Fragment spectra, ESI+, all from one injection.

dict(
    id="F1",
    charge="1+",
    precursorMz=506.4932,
    ions=[(99.0781,4),(103.8947,5),(252.2663,9,"C17H34N+"),(253.2714,5),(264.2661,100,"C18H34N+"),(265.2685,17),(282.2773,10,"C18H36NO+"),(400.2490,3),(457.2725,3),(488.4796,3),(489.4820,4),(503.2780,13),(504.2818,8),(504.4668,3),(506.4917,45,"precursor")]
)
The ion is C33H64NO2+. RT 9.5 min.

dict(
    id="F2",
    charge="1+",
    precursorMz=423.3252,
    ions=[(79.0549,5),(81.0696,24,"C6H9+"),(93.0690,5,"C7H9+"),(95.0841,7,"C7H11+"),(107.0835,6),(109.1008,6,"C8H13+"),(123.1156,5,"C9H15+"),(137.0947,5,"C9H13O+"),(137.1328,7,"C10H17+"),(149.1334,7),(164.0821,15,"C10H12O2+•"),(165.0894,100,"C10H13O2+"),(166.0961,14),(179.1078,5),(191.1071,5),(203.1060,10,"C13H15O2+"),(203.1764,5),(205.1205,19,"C13H17O2+"),(205.1948,5,"C15H25+"),(217.1202,6,"C14H17O2+"),(231.1372,9,"C15H19O2+"),(423.3252,17,"precursor")]
)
The ion is C29H43O2+. Likely class: Prenol lipids. RT 8.7 min.
Candidates, with the chance of each: Vatiquinone, CC(C)=CCCC(C)=CCCC(C)=CCCC(C)(O)CCC1=C(C)C(=O)C(C)=C(C)C1=O as [M+H-H2O]+, p=30%; CC(C)=CCCC(C)=CC=CC(C)=CCCC1(C)CCc2c(C)c(O)c(C)c(C)c2O1 as [M+H]+, p=10%; none of these, p=60%

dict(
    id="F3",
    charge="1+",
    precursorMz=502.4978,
    ions=[(172.0174,7),(200.0366,7),(225.0852,7),(236.2437,5),(241.1017,6),(264.2180,11),(264.2669,100,"C18H34N+"),(265.2700,34),(266.2741,9),(277.2076,5),(328.8029,4),(342.2687,6),(400.2426,6),(449.2326,6),(457.2722,10),(473.2857,5),(499.3638,10),(500.4967,6),(502.4975,26,"precursor")]
)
The ion is C34H64NO+. Another ion of the same compound would help confirm this. RT 9.9 min.

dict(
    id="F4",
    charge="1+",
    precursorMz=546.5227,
    ions=[(95.0858,12,"C7H11+"),(120.0812,7),(177.1617,9),(180.1477,10),(229.0882,10),(252.2767,8),(263.2619,7),(264.2670,100,"C18H34N+"),(265.2622,16),(266.2839,11,"C18H36N+"),(268.1029,6),(277.1999,10),(282.2751,18),(301.1621,6),(311.2974,9),(479.3194,9),(516.5133,18,"C35H66NO+ loss of CH2O"),(532.5450,7),(543.2810,6),(543.3902,20),(544.3768,11),(546.5240,73,"precursor")]
)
The ion is C36H68NO2+. RT 10.0 min.

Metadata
Organism or sample type: Homo sapiens
Acquired on: maXis
Study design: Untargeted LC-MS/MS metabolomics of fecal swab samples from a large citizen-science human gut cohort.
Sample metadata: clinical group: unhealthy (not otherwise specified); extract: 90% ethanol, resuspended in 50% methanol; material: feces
Dataset: AmericanGut3K dataset
Keywords: Fecal
Accession: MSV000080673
